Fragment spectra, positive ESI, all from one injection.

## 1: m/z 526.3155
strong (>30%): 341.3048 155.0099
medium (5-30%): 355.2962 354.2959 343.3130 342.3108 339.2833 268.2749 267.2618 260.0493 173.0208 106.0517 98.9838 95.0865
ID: Ion formula C24H49NO9P+; adduct and structure open. Class: Glycerophospholipids. Estimated probability 0.99. tR 24.0 min.
Peak formulas, by exact mass: 95.0865 C7H11+; 98.9838 H4O4P+; 155.0099 C3H8O5P+; 173.0208 C3H10O6P+; 341.3048 C21H41O3+

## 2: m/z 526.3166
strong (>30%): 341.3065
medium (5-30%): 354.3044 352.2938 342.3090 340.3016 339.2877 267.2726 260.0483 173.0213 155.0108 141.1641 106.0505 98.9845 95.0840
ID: Ion formula C24H49NO9P+; adduct and structure open. Class: Glycerophospholipids. Estimated probability 0.99. tR 24.9 min.
Peak formulas, by exact mass: 98.9845 H4O4P+; 106.0505 C3H8NO3+; 141.1641 C10H21+; 155.0108 C3H8O5P+; 173.0213 C3H10O6P+; 339.2877 C21H39O3+; 341.3065 C21H41O3+

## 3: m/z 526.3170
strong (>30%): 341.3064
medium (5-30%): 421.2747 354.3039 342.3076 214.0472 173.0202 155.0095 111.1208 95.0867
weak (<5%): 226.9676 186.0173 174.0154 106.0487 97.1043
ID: Ion formula C24H49NO9P+; adduct and structure open. Class: Glycerophospholipids. Estimated probability 1.00. tR 23.8 min.
Peak formulas, by exact mass: 95.0867 C7H11+; 106.0487 C3H8NO3+; 155.0095 C3H8O5P+; 173.0202 C3H10O6P+; 174.0154 C2H9NO6P+; 214.0472 C5H13NO6P+; 341.3064 C21H41O3+; 421.2747 C21H42O6P+

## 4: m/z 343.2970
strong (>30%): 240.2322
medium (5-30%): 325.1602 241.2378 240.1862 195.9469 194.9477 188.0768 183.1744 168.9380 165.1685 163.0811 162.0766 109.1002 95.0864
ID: Ion formula C19H39N2O3+; adduct and structure open. Class: Carboxylic acids and derivatives. Estimated probability 0.99. tR 25.2 min.
Peak formulas, by exact mass: 95.0864 C7H11+; 109.1002 C8H13+; 183.1744 C12H23O+; 240.2322 C15H30NO+

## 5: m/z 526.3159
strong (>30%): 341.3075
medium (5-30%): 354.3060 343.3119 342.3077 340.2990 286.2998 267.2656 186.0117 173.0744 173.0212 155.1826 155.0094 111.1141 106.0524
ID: Ion formula C24H49NO9P+; adduct and structure open. Class: Glycerophospholipids. Estimated probability 0.99. tR 25.1 min.
Peak formulas, by exact mass: 155.0094 C3H8O5P+; 173.0212 C3H10O6P+; 341.3075 C21H41O3+

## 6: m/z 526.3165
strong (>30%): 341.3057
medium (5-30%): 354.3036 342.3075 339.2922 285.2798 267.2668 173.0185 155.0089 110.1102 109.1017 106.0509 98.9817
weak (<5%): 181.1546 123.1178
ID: Ion formula C24H49NO9P+; adduct and structure open. Class: Glycerophospholipids. Estimated probability 0.99. tR 24.4 min.
Peak formulas, by exact mass: 106.0509 C3H8NO3+; 109.1017 C8H13+; 123.1178 C9H15+; 155.0089 C3H8O5P+; 267.2668 C18H35O+; 285.2798 C18H37O2+; 339.2922 C21H39O3+; 341.3057 C21H41O3+

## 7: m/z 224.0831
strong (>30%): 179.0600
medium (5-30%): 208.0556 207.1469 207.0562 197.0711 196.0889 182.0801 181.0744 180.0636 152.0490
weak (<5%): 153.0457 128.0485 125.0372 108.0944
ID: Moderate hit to phenazine-1-carboxamide, NC(=O)c1cccc2nc3ccccc3nc12; C13H9N3O as [M+H]+. The formula is firmer than the structure. (Organoheterocyclic compounds / Diazanaphthalenes). tR 22.9 min.
Peak formulas, by exact mass: 128.0485 C9H6N+ (C4H4N2O lost); 152.0490 C11H6N+ (C2H4N2O lost); 179.0600 C12H7N2+ (CH3NO lost); 197.0711 C12H9N2O+ (HCN lost); 207.0562 C13H7N2O+ (NH3 lost)

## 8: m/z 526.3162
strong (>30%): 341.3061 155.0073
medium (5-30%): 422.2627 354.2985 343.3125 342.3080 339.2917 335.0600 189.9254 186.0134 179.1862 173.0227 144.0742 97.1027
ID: Ion formula C24H49NO9P+; adduct and structure open. Class: Glycerophospholipids. Estimated probability 0.99. tR 24.1 min.
Peak formulas, by exact mass: 97.1027 C7H13+; 339.2917 C21H39O3+; 341.3061 C21H41O3+; 354.2985 C21H40NO3+; 422.2627 C20H41NO6P+

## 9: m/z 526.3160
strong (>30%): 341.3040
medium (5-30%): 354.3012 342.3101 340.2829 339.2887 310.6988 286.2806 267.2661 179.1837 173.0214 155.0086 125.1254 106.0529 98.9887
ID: Ion formula C24H49NO9P+; adduct and structure open. Class: Glycerophospholipids. Estimated probability 0.99. tR 24.0 min.
Peak formulas, by exact mass: 173.0214 C3H10O6P+; 267.2661 C18H35O+; 339.2887 C21H39O3+; 340.2829 C20H38NO3+; 341.3040 C21H41O3+; 354.3012 C21H40NO3+

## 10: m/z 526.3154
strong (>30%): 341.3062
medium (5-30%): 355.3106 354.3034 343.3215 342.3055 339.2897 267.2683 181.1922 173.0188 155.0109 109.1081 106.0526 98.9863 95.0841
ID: Ion formula C24H49NO9P+; adduct and structure open. Class: Glycerophospholipids. Estimated probability 0.99. tR 24.1 min.
Peak formulas, by exact mass: 95.0841 C7H11+; 155.0109 C3H8O5P+; 267.2683 C18H35O+; 339.2897 C21H39O3+; 341.3062 C21H41O3+; 343.3215 C21H43O3+; 354.3034 C21H40NO3+

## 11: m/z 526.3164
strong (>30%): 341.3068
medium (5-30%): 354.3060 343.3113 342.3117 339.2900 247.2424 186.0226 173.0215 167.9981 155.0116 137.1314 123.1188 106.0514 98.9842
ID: Ion formula C24H49NO9P+; adduct and structure open. Class: Glycerophospholipids. Estimated probability 0.99. tR 25.0 min.
Peak formulas, by exact mass: 98.9842 H4O4P+; 106.0514 C3H8NO3+; 137.1314 C10H17+; 173.0215 C3H10O6P+; 247.2424 C18H31+; 339.2900 C21H39O3+; 341.3068 C21H41O3+

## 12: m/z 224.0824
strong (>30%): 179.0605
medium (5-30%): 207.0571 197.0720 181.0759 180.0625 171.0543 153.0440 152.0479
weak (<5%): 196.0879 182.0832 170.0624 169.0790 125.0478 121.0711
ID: C13H9N3O, [M+H]+: phenazine-1-carboxamide or an isomer (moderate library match). NC(=O)c1cccc2nc3ccccc3nc12. (Organoheterocyclic compounds / Diazanaphthalenes). tR 22.9 min.
Peak formulas, by exact mass: 171.0543 C10H7N2O+ (C3H3N lost); 179.0605 C12H7N2+ (CH3NO lost); 197.0720 C12H9N2O+ (HCN lost); 207.0571 C13H7N2O+ (NH3 lost)

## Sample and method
Sample origin: Pseudomonas aeruginosa
Acquired on: maXis
Preparation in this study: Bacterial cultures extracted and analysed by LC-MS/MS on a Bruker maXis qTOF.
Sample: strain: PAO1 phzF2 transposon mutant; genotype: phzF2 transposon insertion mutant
Title: Paeruginosa PAO1 - PhzF2 metabolomics
MassIVE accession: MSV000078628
